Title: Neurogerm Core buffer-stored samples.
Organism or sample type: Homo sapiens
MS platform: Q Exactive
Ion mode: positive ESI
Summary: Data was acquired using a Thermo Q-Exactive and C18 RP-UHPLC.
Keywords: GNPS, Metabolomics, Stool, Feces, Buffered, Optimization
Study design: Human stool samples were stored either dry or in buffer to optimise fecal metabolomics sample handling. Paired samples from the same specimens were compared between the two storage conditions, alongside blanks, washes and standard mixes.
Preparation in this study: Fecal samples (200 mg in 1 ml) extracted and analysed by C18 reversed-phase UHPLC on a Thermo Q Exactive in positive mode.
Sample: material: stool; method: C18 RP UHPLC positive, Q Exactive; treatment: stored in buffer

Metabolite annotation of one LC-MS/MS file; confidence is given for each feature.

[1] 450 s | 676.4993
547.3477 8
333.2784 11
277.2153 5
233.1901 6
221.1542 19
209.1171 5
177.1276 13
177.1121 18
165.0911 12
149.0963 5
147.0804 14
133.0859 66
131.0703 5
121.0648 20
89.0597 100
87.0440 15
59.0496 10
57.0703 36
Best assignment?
Ion C36H70NO10+, likely [M+NH4]+ of C36H66O10; structure open. (p = 0.99).
Structure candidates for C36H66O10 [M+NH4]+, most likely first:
- 15% CCCCCCCCCCCCc1ccc(OCCOCCOCCOCCOCCOCCOCCOCCOCCO)cc1
- 4% CC(C)(C)CC(C)(C)c1ccc(OCCOCCOCCOCCOCCOCCOCCOCCOCCO)c(C(C)(C)C)c1 (in silico)
- 81% other
Peak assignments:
- m/z 547.3477 C28H51O10+
- m/z 333.2784 C22H37O2+
- m/z 277.2153 C18H29O2+
- m/z 233.1901 C16H25O+
- m/z 221.1542 C14H21O2+
- m/z 209.1171 C12H17O3+
- m/z 177.1276 C12H17O+
- m/z 165.0911 C10H13O2+
- m/z 149.0963 C10H13O+
- m/z 147.0804 C10H11O+
- m/z 131.0703 C6H11O3+
- m/z 121.0648 C8H9O+
- m/z 87.0440 C4H7O2+
- m/z 59.0496 C3H7O+
- m/z 57.0703 C4H9+

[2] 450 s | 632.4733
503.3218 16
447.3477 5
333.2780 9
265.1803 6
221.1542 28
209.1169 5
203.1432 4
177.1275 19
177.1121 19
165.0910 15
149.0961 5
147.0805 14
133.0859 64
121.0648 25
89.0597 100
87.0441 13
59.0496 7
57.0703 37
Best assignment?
Ion C34H66NO9+, likely [M+NH4]+ of C34H62O9; structure open. Class: Benzene and substituted derivatives. (p = 1.00).
Peak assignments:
- m/z 503.3218 C26H47O9+
- m/z 333.2780 C22H37O2+
- m/z 265.1803 C16H25O3+
- m/z 221.1542 C14H21O2+
- m/z 209.1169 C12H17O3+
- m/z 203.1432 C14H19O+
- m/z 177.1275 C12H17O+
- m/z 165.0910 C10H13O2+
- m/z 149.0961 C10H13O+
- m/z 147.0805 C10H11O+
- m/z 121.0648 C8H9O+
- m/z 87.0441 C4H7O2+
- m/z 59.0496 C3H7O+
- m/z 57.0703 C4H9+

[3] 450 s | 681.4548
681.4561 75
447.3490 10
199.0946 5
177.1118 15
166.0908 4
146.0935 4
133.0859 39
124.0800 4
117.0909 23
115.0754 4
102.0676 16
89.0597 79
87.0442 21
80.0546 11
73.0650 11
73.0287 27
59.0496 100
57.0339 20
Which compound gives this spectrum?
Ion C36H66NaO10+, likely [M+Na]+ of C36H66O10; structure open. This ion alone may not settle the call. (p = 0.93).
Peak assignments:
- m/z 681.4561 precursor
- m/z 447.3490 C28H47O4+
- m/z 199.0946 C8H16NaO4+
- m/z 117.0909 C6H13O2+
- m/z 115.0754 C6H11O2+
- m/z 87.0442 C4H7O2+
- m/z 73.0650 C4H9O+
- m/z 73.0287 C3H5O2+
- m/z 59.0496 C3H7O+
- m/z 57.0339 C3H5O+

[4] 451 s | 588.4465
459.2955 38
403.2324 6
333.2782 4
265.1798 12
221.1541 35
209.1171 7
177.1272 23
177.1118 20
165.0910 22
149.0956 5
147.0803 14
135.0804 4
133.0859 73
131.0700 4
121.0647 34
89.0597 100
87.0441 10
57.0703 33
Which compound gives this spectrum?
Ion C32H62NO8+, likely [M+NH4]+ of C32H58O8; structure open. Class: Benzene and substituted derivatives. (p = 1.00).
Peak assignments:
- m/z 459.2955 C24H43O8+
- m/z 403.2324 C20H35O8+
- m/z 265.1798 C16H25O3+
- m/z 221.1541 C14H21O2+
- m/z 209.1171 C12H17O3+
- m/z 177.1272 C12H17O+
- m/z 165.0910 C10H13O2+
- m/z 149.0956 C10H13O+
- m/z 147.0803 C10H11O+
- m/z 135.0804 C9H11O+
- m/z 131.0700 C6H11O3+
- m/z 121.0647 C8H9O+
- m/z 87.0441 C4H7O2+
- m/z 57.0703 C4H9+

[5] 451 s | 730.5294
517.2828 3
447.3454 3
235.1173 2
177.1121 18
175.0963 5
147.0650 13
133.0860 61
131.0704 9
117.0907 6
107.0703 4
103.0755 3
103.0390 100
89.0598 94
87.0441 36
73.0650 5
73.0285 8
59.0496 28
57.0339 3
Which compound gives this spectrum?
Ion C36H76NO13+, likely [M+NH4]+ of C36H72O13; structure open. Class: Carboxylic acids and derivatives. (p = 0.96).
Structure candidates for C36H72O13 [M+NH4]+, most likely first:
- 13% CCCCCCCCCCOCCOCCOCCOCCOCCOCCOCCOCCOCCOCCOCC(=O)OC(C)(C)C
- 9% CCCCCCCCCCCCCCOC(=O)COCCOCCOCCOCCOCCOCCOCCOCCOCCOCCO (in silico)
- 8% CCCCCCCCCCCCCCOCCOCCOCCOCCOCCOCCOCCOCCOCCOCCOCC(=O)O
- 70% other
Peak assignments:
- m/z 177.1121 C8H17O4+
- m/z 175.0963 C8H15O4+
- m/z 147.0650 C6H11O4+
- m/z 133.0860 C6H13O3+
- m/z 131.0704 C6H11O3+
- m/z 117.0907 C6H13O2+
- m/z 107.0703 C4H11O3+
- m/z 103.0390 C4H7O3+
- m/z 89.0598 C4H9O2+
- m/z 87.0441 C4H7O2+
- m/z 73.0650 C4H9O+
- m/z 73.0285 C3H5O2+
- m/z 59.0496 C3H7O+

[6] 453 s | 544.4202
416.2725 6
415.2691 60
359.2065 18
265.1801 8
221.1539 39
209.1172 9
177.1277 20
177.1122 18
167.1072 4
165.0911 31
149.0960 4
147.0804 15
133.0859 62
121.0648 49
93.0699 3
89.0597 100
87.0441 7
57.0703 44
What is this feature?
The ion is C30H58NO7+. Class: Benzene and substituted derivatives. (p = 1.00).
Peak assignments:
- m/z 415.2691 C22H39O7+
- m/z 359.2065 C18H31O7+
- m/z 265.1801 C16H25O3+
- m/z 221.1539 C14H21O2+
- m/z 209.1172 C12H17O3+
- m/z 177.1277 C12H17O+
- m/z 165.0911 C10H13O2+
- m/z 147.0804 C10H11O+
- m/z 121.0648 C8H9O+
- m/z 87.0441 C4H7O2+
- m/z 57.0703 C4H9+

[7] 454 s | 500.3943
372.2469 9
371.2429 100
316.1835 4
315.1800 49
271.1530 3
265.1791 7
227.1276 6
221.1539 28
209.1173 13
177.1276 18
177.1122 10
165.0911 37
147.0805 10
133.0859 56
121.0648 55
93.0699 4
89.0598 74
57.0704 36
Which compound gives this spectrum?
The ion is C28H54NO6+. Class: Benzene and substituted derivatives. (p = 1.00).
Peak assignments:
- m/z 371.2429 C20H35O6+
- m/z 315.1800 C16H27O6+
- m/z 265.1791 C16H25O3+
- m/z 227.1276 C12H19O4+
- m/z 221.1539 C14H21O2+
- m/z 209.1173 C12H17O3+
- m/z 177.1276 C12H17O+
- m/z 165.0911 C10H13O2+
- m/z 147.0805 C10H11O+
- m/z 121.0648 C8H9O+
- m/z 93.0699 C7H9+
- m/z 57.0704 C4H9+

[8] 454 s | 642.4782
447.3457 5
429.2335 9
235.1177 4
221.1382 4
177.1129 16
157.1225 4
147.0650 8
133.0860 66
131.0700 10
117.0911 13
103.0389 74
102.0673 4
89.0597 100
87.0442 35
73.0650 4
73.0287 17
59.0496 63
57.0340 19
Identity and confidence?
Ion C32H68NO11+, likely [M+NH4]+ of C32H64O11; structure open. Class: Carboxylic acids and derivatives. (p = 0.97).
Structure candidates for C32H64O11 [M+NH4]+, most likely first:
- 18% CCCCCCCCCCCCCCOCCOCCOCCOCCOCCOCCOCCOCCOCC(=O)O
- 4% CCCCCCCCCCOCCOCCOCCOCCOCCOCCOCCOCCOCC(=O)OC(C)(C)C
- 78% other
Peak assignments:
- m/z 429.2335 C18H37O11+
- m/z 177.1129 C8H17O4+
- m/z 147.0650 C6H11O4+
- m/z 133.0860 C6H13O3+
- m/z 131.0700 C6H11O3+
- m/z 117.0911 C6H13O2+
- m/z 103.0389 C4H7O3+
- m/z 89.0597 C4H9O2+
- m/z 87.0442 C4H7O2+
- m/z 73.0287 C3H5O2+
- m/z 59.0496 C3H7O+
- m/z 57.0340 C3H5O+

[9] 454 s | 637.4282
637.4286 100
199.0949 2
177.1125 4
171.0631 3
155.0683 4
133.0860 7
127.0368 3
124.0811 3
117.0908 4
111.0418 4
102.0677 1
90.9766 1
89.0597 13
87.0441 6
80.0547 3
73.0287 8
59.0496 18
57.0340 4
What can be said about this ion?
Ion C34H62NaO9+, likely [M+Na]+ of C34H62O9; structure open. Class: Benzene and substituted derivatives. This ion alone may not settle the call. (p = 0.92).
Peak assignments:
- m/z 637.4286 precursor
- m/z 199.0949 C8H16NaO4+
- m/z 171.0631 C6H12NaO4+
- m/z 155.0683 C6H12NaO3+
- m/z 127.0368 C4H8NaO3+
- m/z 117.0908 C6H13O2+
- m/z 111.0418 C4H8NaO2+
- m/z 87.0441 C4H7O2+
- m/z 73.0287 C3H5O2+
- m/z 59.0496 C3H7O+
- m/z 57.0340 C3H5O+

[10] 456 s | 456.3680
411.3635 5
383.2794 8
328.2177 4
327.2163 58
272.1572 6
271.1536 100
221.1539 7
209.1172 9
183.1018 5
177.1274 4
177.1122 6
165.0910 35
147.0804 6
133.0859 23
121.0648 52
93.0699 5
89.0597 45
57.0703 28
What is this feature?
Ion C26H50NO5+, likely [M+NH4]+ of C26H46O5; structure open. Class: Benzene and substituted derivatives. (p = 0.98).
Peak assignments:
- m/z 383.2794 C22H39O5+
- m/z 327.2163 C18H31O5+
- m/z 271.1536 C14H23O5+
- m/z 221.1539 C14H21O2+
- m/z 209.1172 C12H17O3+
- m/z 183.1018 C10H15O3+
- m/z 177.1274 C12H17O+
- m/z 165.0910 C10H13O2+
- m/z 147.0804 C10H11O+
- m/z 121.0648 C8H9O+
- m/z 93.0699 C7H9+
- m/z 57.0703 C4H9+

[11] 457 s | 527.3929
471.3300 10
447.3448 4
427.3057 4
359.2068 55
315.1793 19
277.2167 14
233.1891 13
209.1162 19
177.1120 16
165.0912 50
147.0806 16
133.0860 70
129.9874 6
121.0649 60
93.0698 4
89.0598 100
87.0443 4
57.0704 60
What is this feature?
Ion C30H55O7+, likely [M+H]+ of C30H54O7; structure open. Class: Benzene and substituted derivatives. (p = 0.98).
Structure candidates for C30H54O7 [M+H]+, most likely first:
- 9% CC(C)(C)CC(C)(C)c1ccc(OCCOCCOCCOCCOCCOCCOC(C)(C)C)cc1 (in silico)
- 4% CCCCOCCOCCOCCOCCOCCOCCOc1ccc(C(C)(C)CC(C)(C)C)cc1 (in silico)
- 87% other
Peak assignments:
- m/z 471.3300 C26H47O7+
- m/z 427.3057 C24H43O6+
- m/z 359.2068 C18H31O7+
- m/z 315.1793 C16H27O6+
- m/z 277.2167 C18H29O2+
- m/z 233.1891 C16H25O+
- m/z 165.0912 C10H13O2+
- m/z 147.0806 C10H11O+
- m/z 121.0649 C8H9O+
- m/z 87.0443 C4H7O2+
- m/z 57.0704 C4H9+

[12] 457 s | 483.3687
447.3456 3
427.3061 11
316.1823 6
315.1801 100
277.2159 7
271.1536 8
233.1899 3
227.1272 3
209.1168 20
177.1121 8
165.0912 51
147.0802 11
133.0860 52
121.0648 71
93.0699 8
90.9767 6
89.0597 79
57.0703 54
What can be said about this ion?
Ion C28H51O6+, likely [M+H]+ of C28H50O6; structure open. Class: Benzene and substituted derivatives. (p = 0.95).
Peak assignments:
- m/z 427.3061 C24H43O6+
- m/z 315.1801 C16H27O6+
- m/z 277.2159 C18H29O2+
- m/z 271.1536 C14H23O5+
- m/z 209.1168 C12H17O3+
- m/z 165.0912 C10H13O2+
- m/z 147.0802 C10H11O+
- m/z 121.0648 C8H9O+
- m/z 93.0699 C7H9+
- m/z 57.0703 C4H9+
